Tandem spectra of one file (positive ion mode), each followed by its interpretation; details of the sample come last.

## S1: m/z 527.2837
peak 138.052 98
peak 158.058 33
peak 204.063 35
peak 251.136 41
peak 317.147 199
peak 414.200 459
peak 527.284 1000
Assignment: Ion C26H40N4NaO6+, likely [M+Na]+ of C26H40N4O6; structure open. Confidence 0.99. RT 157 s.
Assigned peaks: 527.284 C26H40N4NaO6+ (precursor) | 414.200 C20H29N3NaO5+ | 317.147 C15H22N2NaO4+ | 204.063 C9H11NNaO3+ | 158.058 C8H9NNaO+ | 138.052 C5H9NNaO2+
Candidates for C26H40N4O6 [M+Na]+, with the chance of each: 12% CCC(C)C(NC(=O)C1CCCN1C(=O)C(NC(=O)C(N)Cc1ccc(O)cc1)C(C)CC)C(=O)O | 3% CCC(C)C(NC(=O)C1CCCN1C(=O)C(CC(C)C)NC(=O)C(N)Cc1ccc(O)cc1)C(=O)O (in silico) | 85% not listed

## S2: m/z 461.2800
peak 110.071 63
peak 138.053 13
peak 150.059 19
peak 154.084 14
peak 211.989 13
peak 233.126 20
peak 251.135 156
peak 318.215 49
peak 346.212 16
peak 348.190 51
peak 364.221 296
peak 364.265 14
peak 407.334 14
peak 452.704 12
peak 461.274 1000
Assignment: Not annotated. RT 158 s.

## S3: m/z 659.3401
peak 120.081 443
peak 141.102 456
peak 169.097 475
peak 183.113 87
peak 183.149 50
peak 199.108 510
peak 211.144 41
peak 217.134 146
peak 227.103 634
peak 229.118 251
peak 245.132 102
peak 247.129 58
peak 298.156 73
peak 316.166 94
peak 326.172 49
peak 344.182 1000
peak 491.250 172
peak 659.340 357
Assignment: Ion C32H47N6O9+, likely [M+H]+ of C32H46N6O9; structure open. Likely class: Carboxylic acids and derivatives. Confidence 0.96. RT 159 s.
Assigned peaks: 659.340 C32H47N6O9+ (precursor) | 491.250 C24H35N4O7+ | 344.182 C15H26N3O6+ | 326.172 C15H24N3O5+ | 316.166 C17H22N3O3+ | 298.156 C17H20N3O2+ | 247.129 C10H19N2O5+ | 245.132 C19H17+ | 229.118 C10H17N2O4+ | 227.103 C10H15N2O4+ | 217.134 C13H17N2O+ | 211.144 C11H19N2O2+ | 199.108 C9H15N2O3+ | 183.149 C10H19N2O+ | 183.113 C9H15N2O2+ | 169.097 C8H13N2O2+ | 141.102 C7H13N2O+ | 120.081 C8H10N+
Candidates for C32H46N6O9 [M+H]+, with the chance of each: 24% CC(N)C(=O)N1CCCC1C(=O)NC(Cc1ccccc1)C(=O)N1CCCC1C(=O)NC(CCC(=O)O)C(=O)NC(C(=O)O)C(C)C (in silico) | 76% not listed

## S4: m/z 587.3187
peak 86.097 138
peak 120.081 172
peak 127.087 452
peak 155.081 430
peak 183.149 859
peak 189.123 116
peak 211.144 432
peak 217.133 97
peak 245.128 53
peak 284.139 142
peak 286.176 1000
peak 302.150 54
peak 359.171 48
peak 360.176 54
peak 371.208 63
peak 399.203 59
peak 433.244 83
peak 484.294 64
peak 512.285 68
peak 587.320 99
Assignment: Ion C29H43N6O7+, likely [M+H]+ of C29H42N6O7; structure open. Likely class: Polypeptides. Confidence 1.00. RT 162 s.
Assigned peaks: 587.320 C29H43N6O7+ (precursor) | 512.285 C27H38N5O5+ loss of C2H5NO2 | 433.244 C22H33N4O5+ | 399.203 C21H27N4O4+ | 360.176 C15H26N3O7+ | 359.171 C18H23N4O4+ | 302.150 C16H20N3O3+ | 286.176 C13H24N3O4+ | 284.139 C16H18N3O2+ | 245.128 C14H17N2O2+ | 217.133 C13H17N2O+ | 211.144 C11H19N2O2+ | 189.123 C8H17N2O3+ | 183.149 C10H19N2O+ | 155.081 C7H11N2O2+ | 127.087 C6H11N2O+ | 120.081 C8H10N+ | 86.097 C5H12N+
Candidates for C29H42N6O7 [M+H]+, with the chance of each: 13% CC(C)CC(NC(=O)C1CCCN1C(=O)C(Cc1ccccc1)NC(=O)C1CCCN1C(=O)CN)C(=O)NCC(=O)O (in silico) | 6% CCC(C)C(NC(=O)C1CCCN1C(=O)C(Cc1ccccc1)NC(=O)C1CCCN1C(=O)CN)C(=O)NCC(=O)O (in silico) | 81% not listed

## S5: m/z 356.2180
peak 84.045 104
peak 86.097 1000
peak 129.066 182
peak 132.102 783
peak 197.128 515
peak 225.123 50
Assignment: The ion is C17H30N3O5+. Confidence 1.00. RT 163 s.
Assigned peaks: 225.123 C11H17N2O3+ | 197.128 C10H17N2O2+ | 132.102 C6H14NO2+ | 129.066 C5H9N2O2+ | 86.097 C5H12N+ | 84.045 C4H6NO+

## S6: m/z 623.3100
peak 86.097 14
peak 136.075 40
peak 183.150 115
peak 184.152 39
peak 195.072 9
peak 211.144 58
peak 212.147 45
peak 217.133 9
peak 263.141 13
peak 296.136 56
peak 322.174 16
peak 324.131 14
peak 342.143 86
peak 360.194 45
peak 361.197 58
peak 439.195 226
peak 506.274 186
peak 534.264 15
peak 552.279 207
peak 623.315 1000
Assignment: No confident match or formula. RT 163 s.

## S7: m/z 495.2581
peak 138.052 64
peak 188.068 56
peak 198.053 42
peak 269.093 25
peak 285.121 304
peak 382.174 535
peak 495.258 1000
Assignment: Ion C25H36N4NaO5+, likely [M+Na]+ of C25H36N4O5; structure open. Likely class: Polypeptides. Confidence 0.99. RT 166 s.
Assigned peaks: 495.258 C25H36N4NaO5+ (precursor) | 382.174 C19H25N3NaO4+ | 285.121 C14H18N2NaO3+ | 198.053 C10H9NNaO2+ | 188.068 C9H11NNaO2+ | 138.052 C5H9NNaO2+
Candidates for C25H36N4O5 [M+Na]+, with the chance of each: 17% CCC(C)C(NC(=O)C1CCCN1C(=O)C(Cc1ccccc1)NC(=O)C1CCCN1)C(=O)O (in silico) | 5% CC(C)CC(NC(=O)C1CCCN1C(=O)C(Cc1ccccc1)NC(=O)C1CCCN1)C(=O)O (in silico) | 78% not listed

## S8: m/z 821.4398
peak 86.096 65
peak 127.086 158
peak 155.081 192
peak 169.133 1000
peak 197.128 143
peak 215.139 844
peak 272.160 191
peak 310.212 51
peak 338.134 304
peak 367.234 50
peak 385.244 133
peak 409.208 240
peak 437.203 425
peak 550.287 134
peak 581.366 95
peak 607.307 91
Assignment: Ion C38H61N8O12+, likely [M+H]+ of C38H60N8O12; structure open. Confidence 0.90. RT 167 s.
Assigned peaks: 338.134 C15H20N3O6+ | 310.212 C16H28N3O3+ | 272.160 C12H22N3O4+ | 215.139 C10H19N2O3+ | 197.128 C10H17N2O2+ | 169.133 C9H17N2O+ | 155.081 C7H11N2O2+ | 127.086 C6H11N2O+ | 86.096 C5H12N+
Candidates for C38H60N8O12 [M+H]+, with the chance of each: 20% CC(C)CC(NC(=O)C(NC(=O)C1CCCN1C(=O)C(CCC(=O)O)NC(=O)C1CCC(=O)N1)C(C)C)C(=O)NCC(=O)N1CCCC1C(=O)NC(C(=O)O)C(C)C (in silico) | 80% not listed

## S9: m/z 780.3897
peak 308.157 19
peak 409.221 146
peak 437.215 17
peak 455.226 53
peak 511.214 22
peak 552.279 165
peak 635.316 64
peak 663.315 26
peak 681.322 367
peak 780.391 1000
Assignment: Ion C37H55N7NaO10+, likely [M+Na]+ of C37H55N7O10; structure open. Likely class: Carboxylic acids and derivatives. Confidence 0.99. RT 167 s.
Assigned peaks: 780.391 C37H55N7NaO10+ (precursor) | 635.316 C31H44N6NaO7+
Candidates for C37H55N7O10 [M+Na]+, with the chance of each: 21% CC(NC(=O)C(N)C(C)C)C(=O)N1CCCC1C(=O)NC(Cc1ccccc1)C(=O)N1CCCC1C(=O)NC(CCC(=O)O)C(=O)NC(C(=O)O)C(C)C (in silico) | 79% not listed

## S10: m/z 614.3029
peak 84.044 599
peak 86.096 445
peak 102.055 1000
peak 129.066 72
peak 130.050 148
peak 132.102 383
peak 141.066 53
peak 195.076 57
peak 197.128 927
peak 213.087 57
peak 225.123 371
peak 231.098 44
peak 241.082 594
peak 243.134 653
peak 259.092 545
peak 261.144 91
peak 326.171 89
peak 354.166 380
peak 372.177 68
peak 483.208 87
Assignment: Ion C27H44N5O11+, likely [M+H]+ of C27H43N5O11; structure open. Likely class: Polypeptides. Confidence 0.96. RT 168 s.
Assigned peaks: 483.208 C21H31N4O9+ | 372.177 C16H26N3O7+ | 354.166 C16H24N3O6+ | 326.171 C15H24N3O5+ | 261.144 C11H21N2O5+ | 259.092 C10H15N2O6+ | 243.134 C11H19N2O4+ | 241.082 C10H13N2O5+ | 231.098 C9H15N2O5+ | 225.123 C11H17N2O3+ | 213.087 C9H13N2O4+ | 197.128 C10H17N2O2+ | 195.076 C9H11N2O3+ | 141.066 C6H9N2O2+ | 132.102 C6H14NO2+ | 130.050 C5H8NO3+ | 129.066 C5H9N2O2+ | 102.055 C4H8NO2+ | 86.096 C5H12N+ | 84.044 C4H6NO+
Candidates for C27H43N5O11 [M+H]+, with the chance of each: 11% CC(C)CC(NC(=O)C(CCC(=O)O)NC(=O)C(CCC(=O)O)NC(=O)C(CC(C)C)NC(=O)C1CCC(=O)N1)C(=O)O (in silico) | 5% CCC(C)C(NC(=O)C(CCC(=O)O)NC(=O)C(CCC(=O)O)NC(=O)C(NC(=O)C1CCC(=O)N1)C(C)CC)C(=O)O (in silico) | 84% not listed

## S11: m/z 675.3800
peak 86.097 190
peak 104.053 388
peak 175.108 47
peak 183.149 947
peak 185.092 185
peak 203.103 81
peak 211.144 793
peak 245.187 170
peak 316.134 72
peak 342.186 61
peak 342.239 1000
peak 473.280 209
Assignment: Unknown. RT 174 s.

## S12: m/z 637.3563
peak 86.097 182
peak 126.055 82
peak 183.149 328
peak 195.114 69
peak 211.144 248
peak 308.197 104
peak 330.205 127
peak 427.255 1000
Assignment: Ion C30H49N6O9+, likely [M+H]+ of C30H48N6O9; structure open. Likely class: Polypeptides. Confidence 0.96. RT 175 s.
Assigned peaks: 427.255 C20H35N4O6+ | 308.197 C16H26N3O3+ | 211.144 C11H19N2O2+ | 195.114 C10H15N2O2+ | 183.149 C10H19N2O+ | 126.055 C6H8NO2+ | 86.097 C5H12N+
Candidates for C30H48N6O9 [M+H]+, with the chance of each: 7% CCC(C)C(NC(=O)C1CCCN1C(=O)C1CCCN1C(=O)C(NC(=O)C1CCC(=O)N1)C(C)C)C(=O)NC(C(=O)O)C(C)O (in silico) | 7% CC(C)CC(NC(=O)C1CCCN1C(=O)C1CCCN1C(=O)C(NC(=O)C1CCC(=O)N1)C(C)C)C(=O)NC(C(=O)O)C(C)O (in silico) | 86% not listed

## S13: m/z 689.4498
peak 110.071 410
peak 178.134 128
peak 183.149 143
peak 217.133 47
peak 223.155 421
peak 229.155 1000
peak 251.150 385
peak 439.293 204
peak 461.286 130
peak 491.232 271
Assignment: No confident match or formula. RT 178 s.

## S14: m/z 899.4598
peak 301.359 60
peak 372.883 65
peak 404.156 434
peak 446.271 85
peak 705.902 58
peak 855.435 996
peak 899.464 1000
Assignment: Unknown. RT 183 s.

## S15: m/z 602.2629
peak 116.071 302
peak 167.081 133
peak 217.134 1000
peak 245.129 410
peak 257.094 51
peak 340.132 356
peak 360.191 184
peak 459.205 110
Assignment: Ion C29H40N5O7S+, likely [M+H]+ of C29H39N5O7S; structure open. Confidence 1.00. RT 183 s.
Assigned peaks: 459.205 C23H31N4O4S+ | 340.132 C15H22N3O4S+ | 245.129 C14H17N2O2+ | 217.134 C13H17N2O+ | 167.081 C8H11N2O2+ | 116.071 C5H10NO2+
Candidates for C29H39N5O7S [M+H]+, with the chance of each: 22% CSCCC(NC(=O)C1CCC(=O)N1)C(=O)N1CCCC1C(=O)NC(Cc1ccccc1)C(=O)N1CCCC1C(=O)O (in silico) | 78% not listed

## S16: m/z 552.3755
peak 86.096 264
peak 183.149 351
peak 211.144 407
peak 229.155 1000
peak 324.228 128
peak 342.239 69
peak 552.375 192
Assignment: Ion C28H50N5O6+, likely [M+H]+ of C28H49N5O6; structure open. Likely class: Carboxylic acids and derivatives. Confidence 1.00. RT 184 s.
Assigned peaks: 552.375 C28H50N5O6+ (precursor) | 342.239 C17H32N3O4+ | 324.228 C17H30N3O3+ | 229.155 C11H21N2O3+ | 211.144 C11H19N2O2+ | 183.149 C10H19N2O+ | 86.096 C5H12N+
Candidates for C28H49N5O6 [M+H]+, with the chance of each: 33% CC(C)CC(N)C(=O)N1CCCC1C(=O)NC(CC(C)C)C(=O)N1CCCC1C(=O)NC(CC(C)C)C(=O)O | 10% CCC(C)C(N)C(=O)N1CCCC1C(=O)NC(C(=O)N1CCCC1C(=O)NC(C(=O)O)C(C)CC)C(C)CC (in silico) | 57% not listed

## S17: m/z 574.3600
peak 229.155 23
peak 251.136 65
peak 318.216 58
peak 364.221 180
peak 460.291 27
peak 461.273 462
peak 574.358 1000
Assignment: Ion C28H49N5NaO6+, likely [M+Na]+ of C28H49N5O6; structure open. Confidence 0.95. RT 185 s.
Assigned peaks: 574.358 C28H49N5NaO6+ (precursor) | 461.273 C22H38N4NaO5+ | 364.221 C17H31N3NaO4+ | 318.216 C16H29N3NaO2+ | 251.136 C11H20N2NaO3+ | 229.155 C11H21N2O3+
Candidates for C28H49N5O6 [M+Na]+, with the chance of each: 14% CCC(C)C(N)C(=O)N1CCCC1C(=O)NC(C(=O)N1CCCC1C(=O)NC(C(=O)O)C(C)CC)C(C)CC (in silico) | 7% CC(C)CC(N)C(=O)N1CCCC1C(=O)NC(CC(C)C)C(=O)N1CCCC1C(=O)NC(CC(C)C)C(=O)O | 79% not listed

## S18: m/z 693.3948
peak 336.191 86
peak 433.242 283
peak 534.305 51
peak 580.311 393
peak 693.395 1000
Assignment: Ion C35H54N6NaO7+, likely [M+Na]+ of C35H54N6O7; structure open. Likely class: Polypeptides. Confidence 0.99. RT 189 s.
Assigned peaks: 693.395 C35H54N6NaO7+ (precursor) | 336.191 C17H26N3O4+
Candidates for C35H54N6O7 [M+Na]+, with the chance of each: 45% CC(C)CC(NC(=O)C(Cc1ccccc1)NC(=O)C1CCCN1C(=O)C1CCCN1C(=O)C(NC(=O)C(N)C(C)C)C(C)C)C(=O)O | 5% CCC(C)C(NC(=O)C(Cc1ccccc1)NC(=O)C1CCCN1C(=O)C1CCCN1C(=O)C(NC(=O)C(N)C(C)C)C(C)C)C(=O)O (in silico) | 50% not listed

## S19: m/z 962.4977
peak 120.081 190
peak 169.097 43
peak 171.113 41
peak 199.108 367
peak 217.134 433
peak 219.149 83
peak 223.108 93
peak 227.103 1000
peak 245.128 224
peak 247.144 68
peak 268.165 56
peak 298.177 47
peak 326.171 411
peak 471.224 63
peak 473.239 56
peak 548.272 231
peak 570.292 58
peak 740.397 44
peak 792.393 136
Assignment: Ion C48H68N9O12+, likely [M+H]+ of C48H67N9O12; structure open. Likely class: Carboxylic acids and derivatives. Confidence 0.93. RT 190 s.
Assigned peaks: 326.171 C15H24N3O5+ | 268.165 C13H22N3O3+ | 247.144 C14H19N2O2+ | 245.128 C14H17N2O2+ | 227.103 C10H15N2O4+ | 223.108 C11H15N2O3+ | 219.149 C13H19N2O+ | 217.134 C13H17N2O+ | 199.108 C9H15N2O3+ | 171.113 C8H15N2O2+ | 169.097 C8H13N2O2+ | 120.081 C8H10N+
Candidates for C48H67N9O12 [M+H]+, with the chance of each: 11% CC(NC(=O)C(N)C(C)C)C(=O)N1CCCC1C(=O)NC(Cc1ccccc1)C(=O)N1CCCC1C(=O)NC(CCC(=O)O)C(=O)NC(C(=O)NC(Cc1ccccc1)C(=O)NCC(=O)O)C(C)C (in silico) | 89% not listed

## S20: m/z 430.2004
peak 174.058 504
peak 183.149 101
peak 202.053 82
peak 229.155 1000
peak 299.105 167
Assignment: Ion C19H32N3O6S+, likely [M+H]+ of C19H31N3O6S; structure open. Likely class: Carboxylic acids and derivatives. Confidence 0.92. RT 194 s.
Assigned peaks: 299.105 C13H19N2O4S+ | 229.155 C11H21N2O3+ | 202.053 C8H12NO3S+ | 183.149 C10H19N2O+ | 174.058 C7H12NO2S+

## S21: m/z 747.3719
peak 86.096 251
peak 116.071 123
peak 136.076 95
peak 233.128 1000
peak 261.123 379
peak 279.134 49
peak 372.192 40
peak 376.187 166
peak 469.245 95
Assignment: Ion C39H51N6O9+, likely [M+H]+ of C39H50N6O9; structure open. Likely class: Polypeptides. Confidence 0.97. RT 199 s.
Assigned peaks: 376.187 C19H26N3O5+ | 372.192 C20H26N3O4+ | 279.134 C14H19N2O4+ | 261.123 C14H17N2O3+ | 233.128 C13H17N2O2+ | 136.076 C8H10NO+ | 116.071 C5H10NO2+ | 86.096 C5H12N+
Candidates for C39H50N6O9 [M+H]+, with the chance of each: 18% CC(C)CC(NC(=O)C(Cc1ccccc1)NC(=O)C1CCC(=O)N1)C(=O)N1CCCC1C(=O)NC(Cc1ccc(O)cc1)C(=O)N1CCCC1C(=O)O (in silico) | 82% not listed

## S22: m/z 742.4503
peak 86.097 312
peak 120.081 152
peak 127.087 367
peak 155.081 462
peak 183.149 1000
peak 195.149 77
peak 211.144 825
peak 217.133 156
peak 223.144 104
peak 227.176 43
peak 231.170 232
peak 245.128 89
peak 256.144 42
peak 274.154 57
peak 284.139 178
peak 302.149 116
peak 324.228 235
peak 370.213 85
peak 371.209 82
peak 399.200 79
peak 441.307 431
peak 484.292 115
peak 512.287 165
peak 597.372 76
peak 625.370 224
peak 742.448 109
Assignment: Ion C38H60N7O8+, likely [M+H]+ of C38H59N7O8; structure open. Likely class: Polypeptides. Confidence 0.96. RT 200 s.
Assigned peaks: 742.448 C38H60N7O8+ (precursor) | 625.370 C33H49N6O6+ | 512.287 C27H38N5O5+ | 441.307 C22H41N4O5+ | 371.209 C20H27N4O3+ | 370.213 C21H28N3O3+ | 324.228 C17H30N3O3+ | 302.149 C16H20N3O3+ | 284.139 C16H18N3O2+ | 256.144 C15H18N3O+ | 245.128 C14H17N2O2+ | 231.170 C11H23N2O3+ | 227.176 C12H23N2O2+ | 223.144 C12H19N2O2+ | 217.133 C13H17N2O+ | 211.144 C11H19N2O2+ | 195.149 C11H19N2O+ | 183.149 C10H19N2O+ | 155.081 C7H11N2O2+ | 127.087 C6H11N2O+ | 120.081 C8H10N+ | 86.097 C5H12N+
Candidates for C38H59N7O8 [M+H]+, with the chance of each: 48% CCC(C)C(NC(=O)C(NC(=O)C1CCCN1C(=O)C(Cc1ccccc1)NC(=O)C1CCCN1C(=O)CN)C(C)CC)C(=O)NC(C(=O)O)C(C)C | 12% CCC(C)C(NC(=O)C1CCCN1C(=O)C(Cc1ccccc1)NC(=O)C1CCCN1C(=O)CN)C(=O)NC(CC(C)C)C(=O)NC(C(=O)O)C(C)C | 40% not listed

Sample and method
The study covers: Pseudomonas, Bacillus
Mass spectrometer: Q Exactive
Study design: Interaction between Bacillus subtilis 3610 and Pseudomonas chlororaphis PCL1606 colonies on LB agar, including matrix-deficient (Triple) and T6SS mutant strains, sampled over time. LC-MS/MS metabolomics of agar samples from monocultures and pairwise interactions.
Medium: LB agar
Time: 24 h
Dataset: Pseud Bac timecourse 2
